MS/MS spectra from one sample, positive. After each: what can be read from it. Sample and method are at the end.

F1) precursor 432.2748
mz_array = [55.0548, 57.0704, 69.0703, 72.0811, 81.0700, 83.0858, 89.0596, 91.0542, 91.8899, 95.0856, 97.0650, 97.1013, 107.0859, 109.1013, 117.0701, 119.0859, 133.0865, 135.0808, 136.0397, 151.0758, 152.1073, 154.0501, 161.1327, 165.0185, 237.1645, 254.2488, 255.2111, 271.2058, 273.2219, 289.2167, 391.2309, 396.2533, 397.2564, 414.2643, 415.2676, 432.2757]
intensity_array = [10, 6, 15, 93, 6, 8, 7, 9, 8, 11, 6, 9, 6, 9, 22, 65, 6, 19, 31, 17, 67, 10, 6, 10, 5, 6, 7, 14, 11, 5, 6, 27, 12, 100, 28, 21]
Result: C25H38NO5+; most likely C25H37NO5 as [M+H]+. No structure assigned. (p = 0.84). Observed at 359 s.
Annotated peaks: 432.2757 = C25H38NO5+ precursor; 414.2643 = C25H36NO4+ (loss of H2O); 396.2533 = C25H34NO3+ (loss of 2 H2O); 289.2167 = C19H29O2+; 273.2219 = C19H29O+; 271.2058 = C19H27O+; 255.2111 = C19H27+; 254.2488 = C16H32NO+; 237.1645 = C18H21+; 165.0185 = C8H5O4+; 161.1327 = C12H17+; 154.0501 = C7H8NO3+; 152.1073 = C9H14NO+; 151.0758 = C9H11O2+; 136.0397 = C7H6NO2+; 135.0808 = C9H11O+; 119.0859 = C9H11+; 117.0701 = C9H9+; 109.1013 = C8H13+; 107.0859 = C8H11+; 97.1013 = C7H13+; 97.0650 = C6H9O+; 95.0856 = C7H11+; 91.0542 = C7H7+; 83.0858 = C6H11+; 81.0700 = C6H9+; 72.0811 = C4H10N+; 69.0703 = C5H9+; 57.0704 = C4H9+; 55.0548 = C4H7+

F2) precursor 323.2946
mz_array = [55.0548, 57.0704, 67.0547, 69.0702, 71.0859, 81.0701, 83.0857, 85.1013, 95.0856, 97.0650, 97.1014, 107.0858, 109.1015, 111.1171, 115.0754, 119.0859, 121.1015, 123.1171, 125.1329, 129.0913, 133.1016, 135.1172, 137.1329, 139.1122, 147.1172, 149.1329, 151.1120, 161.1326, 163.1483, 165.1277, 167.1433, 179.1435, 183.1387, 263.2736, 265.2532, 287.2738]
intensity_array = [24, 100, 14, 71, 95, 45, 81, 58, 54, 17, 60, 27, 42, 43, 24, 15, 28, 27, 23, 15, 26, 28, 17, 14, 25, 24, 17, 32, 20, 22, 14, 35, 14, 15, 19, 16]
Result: The ion is C21H39O2+. (p = 1.00). Observed at 360 s.
Annotated peaks: 287.2738 = C21H35+ (loss of 2 H2O); 265.2532 = C18H33O+ (loss of C3H6O); 263.2736 = C19H35+ (loss of C2H4O2); 183.1387 = C11H19O2+; 179.1435 = C12H19O+; 167.1433 = C11H19O+; 165.1277 = C11H17O+; 163.1483 = C12H19+; 161.1326 = C12H17+; 151.1120 = C10H15O+; 149.1329 = C11H17+; 147.1172 = C11H15+; 139.1122 = C9H15O+; 137.1329 = C10H17+; 135.1172 = C10H15+; 133.1016 = C10H13+; 129.0913 = C7H13O2+; 125.1329 = C9H17+; 123.1171 = C9H15+; 121.1015 = C9H13+; 119.0859 = C9H11+; 115.0754 = C6H11O2+; 111.1171 = C8H15+; 109.1015 = C8H13+; 107.0858 = C8H11+; 97.1014 = C7H13+; 97.0650 = C6H9O+; 95.0856 = C7H11+; 85.1013 = C6H13+; 83.0857 = C6H11+; 81.0701 = C6H9+; 71.0859 = C5H11+; 69.0702 = C5H9+; 67.0547 = C5H7+; 57.0704 = C4H9+; 55.0548 = C4H7+

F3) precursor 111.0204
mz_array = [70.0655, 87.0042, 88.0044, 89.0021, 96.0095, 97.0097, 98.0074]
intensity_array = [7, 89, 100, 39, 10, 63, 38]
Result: No confident match or formula. Observed at 361 s.

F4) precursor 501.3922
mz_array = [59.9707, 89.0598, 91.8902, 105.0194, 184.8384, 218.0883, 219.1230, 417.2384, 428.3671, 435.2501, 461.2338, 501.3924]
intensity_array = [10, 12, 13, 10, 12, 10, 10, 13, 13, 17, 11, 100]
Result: No annotation. Observed at 362 s.

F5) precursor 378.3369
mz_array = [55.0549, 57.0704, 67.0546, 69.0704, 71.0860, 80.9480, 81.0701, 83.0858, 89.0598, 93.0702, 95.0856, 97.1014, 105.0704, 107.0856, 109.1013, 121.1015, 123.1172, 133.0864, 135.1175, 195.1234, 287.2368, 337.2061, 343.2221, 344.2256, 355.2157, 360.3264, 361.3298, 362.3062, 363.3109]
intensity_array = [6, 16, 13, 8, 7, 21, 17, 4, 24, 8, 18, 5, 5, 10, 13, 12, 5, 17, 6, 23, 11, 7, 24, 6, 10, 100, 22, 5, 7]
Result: The ion is C24H44NO2+. (p = 0.97). Observed at 365 s.
Annotated peaks: 362.3062 = C23H40NO2+ (loss of CH4); 360.3264 = C24H42NO+ (loss of H2O); 135.1175 = C10H15+; 123.1172 = C9H15+; 121.1015 = C9H13+; 109.1013 = C8H13+; 107.0856 = C8H11+; 105.0704 = C8H9+; 97.1014 = C7H13+; 95.0856 = C7H11+; 93.0702 = C7H9+; 83.0858 = C6H11+; 81.0701 = C6H9+; 71.0860 = C5H11+; 69.0704 = C5H9+; 67.0546 = C5H7+; 57.0704 = C4H9+; 55.0549 = C4H7+

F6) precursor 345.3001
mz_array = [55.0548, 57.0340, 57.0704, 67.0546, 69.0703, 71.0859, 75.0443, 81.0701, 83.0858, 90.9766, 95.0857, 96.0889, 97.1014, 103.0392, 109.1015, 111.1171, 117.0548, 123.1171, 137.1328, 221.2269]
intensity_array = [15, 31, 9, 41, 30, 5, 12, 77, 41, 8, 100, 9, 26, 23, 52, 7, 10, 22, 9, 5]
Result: C20H41O4+; most likely C20H40O4 as [M+H]+. No structure assigned. Class: Glycerolipids. (p = 0.96). Observed at 374 s.
Ranked candidates for C20H40O4 [M+H]+: 3-[(Z)-2-methoxyhexadec-4-enoxy]propane-1,2-diol, CCCCCCCCCCCC=CCC(COCC(O)CO)OC 24%; none of these 76%
Annotated peaks: 137.1328 = C10H17+; 123.1171 = C9H15+; 117.0548 = C5H9O3+; 111.1171 = C8H15+; 109.1015 = C8H13+; 103.0392 = C4H7O3+; 97.1014 = C7H13+; 95.0857 = C7H11+; 83.0858 = C6H11+; 81.0701 = C6H9+; 75.0443 = C3H7O2+; 71.0859 = C5H11+; 69.0703 = C5H9+; 67.0546 = C5H7+; 57.0704 = C4H9+; 57.0340 = C3H5O+; 55.0548 = C4H7+

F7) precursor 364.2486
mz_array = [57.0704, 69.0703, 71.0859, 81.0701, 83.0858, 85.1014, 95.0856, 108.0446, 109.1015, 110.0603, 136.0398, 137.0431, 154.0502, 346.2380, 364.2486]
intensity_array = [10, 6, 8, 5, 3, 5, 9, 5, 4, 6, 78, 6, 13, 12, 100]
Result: The ion is C21H34NO4+. Class: Benzene and substituted derivatives. (p = 1.00). Observed at 379 s.
Annotated peaks: 364.2486 = C21H34NO4+ precursor; 346.2380 = C21H32NO3+ (loss of H2O); 154.0502 = C7H8NO3+; 136.0398 = C7H6NO2+; 110.0603 = C6H8NO+; 109.1015 = C8H13+; 108.0446 = C6H6NO+; 95.0856 = C7H11+; 85.1014 = C6H13+; 83.0858 = C6H11+; 81.0701 = C6H9+; 71.0859 = C5H11+; 69.0703 = C5H9+; 57.0704 = C4H9+

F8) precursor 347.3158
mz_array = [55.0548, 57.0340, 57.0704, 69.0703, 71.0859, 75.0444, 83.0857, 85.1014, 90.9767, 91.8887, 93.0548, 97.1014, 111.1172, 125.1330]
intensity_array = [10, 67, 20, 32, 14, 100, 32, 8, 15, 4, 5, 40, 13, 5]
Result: C20H43O4+; most likely C20H42O4 as [M+H]+. No structure assigned. (p = 0.99). Observed at 392 s.
Ranked candidates for C20H42O4 [M+H]+: 3-(2-hydroxyheptadecoxy)propane-1,2-diol, CCCCCCCCCCCCCCCC(O)COCC(O)CO 5%; 1-O-(2R-methoxy-hexadecyl)-glycerol, CCCCCCCCCCCCCCC(COCC(O)CO)OC 5%; none of these 90%
Annotated peaks: 125.1330 = C9H17+; 111.1172 = C8H15+; 97.1014 = C7H13+; 93.0548 = C3H9O3+; 85.1014 = C6H13+; 83.0857 = C6H11+; 75.0444 = C3H7O2+; 71.0859 = C5H11+; 69.0703 = C5H9+; 57.0704 = C4H9+; 57.0340 = C3H5O+; 55.0548 = C4H7+

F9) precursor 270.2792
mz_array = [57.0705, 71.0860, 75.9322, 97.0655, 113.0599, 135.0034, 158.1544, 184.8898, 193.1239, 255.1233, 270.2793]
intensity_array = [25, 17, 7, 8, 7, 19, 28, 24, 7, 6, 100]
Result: C17H36NO+; most likely C17H35NO as [M+H]+. No structure assigned. (p = 0.95). Observed at 399 s.
Ranked candidates for C17H35NO [M+H]+: N-octylnonanamide, CCCCCCCCNC(=O)CCCCCCCC 14%; N,N-bis(2-ethylhexyl)formamide, CCCCC(CC)CN(C=O)CC(CC)CCCC 12%; N,N-dioctylformamide, CCCCCCCCN(C=O)CCCCCCCC 4%; 7-methyl-N-octyloctanamide, CCCCCCCCNC(=O)CCCCCC(C)C 4%; none of these 66%
Annotated peaks: 270.2793 = C17H36NO+ precursor; 158.1544 = C9H20NO+; 97.0655 = C6H9O+; 71.0860 = C5H11+; 57.0705 = C4H9+

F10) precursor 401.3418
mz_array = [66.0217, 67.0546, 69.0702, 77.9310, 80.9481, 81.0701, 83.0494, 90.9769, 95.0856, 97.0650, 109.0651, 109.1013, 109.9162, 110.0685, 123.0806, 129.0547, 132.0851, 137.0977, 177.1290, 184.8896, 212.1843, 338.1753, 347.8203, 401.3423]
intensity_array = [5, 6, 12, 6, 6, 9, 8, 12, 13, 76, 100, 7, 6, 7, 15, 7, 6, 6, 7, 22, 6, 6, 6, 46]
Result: C27H45O2+; most likely C27H44O2 as [M+H]+. No structure assigned. Class: Steroids and steroid derivatives. (p = 0.94). Observed at 407 s.
Ranked candidates for C27H44O2 [M+H]+: CC(C)CC(O)CC(C)C1CCC2C3CCC4=CC(=O)CCC4(C)C3CCC12C 18%; 3-oxocholest-4-en-26-ol, CC(CO)CCCC(C)C1CCC2C3CCC4=CC(=O)CCC4(C)C3CCC12C 16%; 25-Hydroxycholest-4-en-3-one, CC(CCCC(C)(C)O)C1CCC2C3CCC4=CC(=O)CCC4(C)C3CCC12C 7%; CC(C)CCC(O)C(C)C1CCC2C3CCC4=CC(=O)CCC4(C)C3CCC12C 5%; CC(C)C(O)CCC(C)C1CCC2C3CCC4=CC(=O)CCC4(C)C3CCC12C (in silico) 3%; none of these 51%
Annotated peaks: 401.3423 = C27H45O2+ precursor; 123.0806 = C8H11O+; 109.1013 = C8H13+; 109.0651 = C7H9O+; 97.0650 = C6H9O+; 95.0856 = C7H11+; 83.0494 = C5H7O+; 81.0701 = C6H9+; 69.0702 = C5H9+; 67.0546 = C5H7+

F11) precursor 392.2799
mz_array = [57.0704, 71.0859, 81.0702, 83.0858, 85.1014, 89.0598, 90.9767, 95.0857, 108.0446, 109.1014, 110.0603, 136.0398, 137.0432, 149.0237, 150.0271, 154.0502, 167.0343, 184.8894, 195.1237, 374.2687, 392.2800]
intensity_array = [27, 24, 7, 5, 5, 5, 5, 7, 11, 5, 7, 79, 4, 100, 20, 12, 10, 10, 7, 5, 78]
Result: The ion is C23H38NO4+. Class: Benzene and substituted derivatives. (p = 1.00). Observed at 409 s.
Annotated peaks: 392.2800 = C23H38NO4+ precursor; 374.2687 = C23H36NO3+ (loss of H2O); 167.0343 = C8H7O4+; 154.0502 = C7H8NO3+; 149.0237 = C8H5O3+; 136.0398 = C7H6NO2+; 110.0603 = C6H8NO+; 109.1014 = C8H13+; 108.0446 = C6H6NO+; 95.0857 = C7H11+; 85.1014 = C6H13+; 83.0858 = C6H11+; 81.0702 = C6H9+; 71.0859 = C5H11+; 57.0704 = C4H9+

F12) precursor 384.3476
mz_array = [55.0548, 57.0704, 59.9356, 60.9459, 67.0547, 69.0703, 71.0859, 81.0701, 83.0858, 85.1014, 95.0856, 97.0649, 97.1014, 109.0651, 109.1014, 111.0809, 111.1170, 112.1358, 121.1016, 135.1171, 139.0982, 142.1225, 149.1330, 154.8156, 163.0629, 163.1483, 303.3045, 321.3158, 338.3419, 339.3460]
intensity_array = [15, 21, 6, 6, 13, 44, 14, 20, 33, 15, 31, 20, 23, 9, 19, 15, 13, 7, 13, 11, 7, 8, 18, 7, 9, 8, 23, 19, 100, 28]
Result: C23H46NO3+; most likely C23H45NO3 as [M+H]+. No structure assigned. (p = 0.95). Observed at 421 s.
Annotated peaks: 338.3419 = C22H44NO+ (loss of CH2O2); 321.3158 = C22H41O+ (loss of CH5NO2); 303.3045 = C22H39+ (loss of CH7NO3); 163.1483 = C12H19+; 149.1330 = C11H17+; 142.1225 = C8H16NO+; 135.1171 = C10H15+; 121.1016 = C9H13+; 111.1170 = C8H15+; 111.0809 = C7H11O+; 109.1014 = C8H13+; 109.0651 = C7H9O+; 97.1014 = C7H13+; 97.0649 = C6H9O+; 95.0856 = C7H11+; 85.1014 = C6H13+; 83.0858 = C6H11+; 81.0701 = C6H9+; 71.0859 = C5H11+; 69.0703 = C5H9+; 67.0547 = C5H7+; 57.0704 = C4H9+; 55.0548 = C4H7+

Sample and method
Sample origin: Homo sapiens
Instrument: Q Exactive
Preparation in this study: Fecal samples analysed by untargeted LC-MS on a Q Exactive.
Clinical group: inflammatory bowel disease
Material: feces
Title: IBD Stool Samples Metabolomics
Keywords: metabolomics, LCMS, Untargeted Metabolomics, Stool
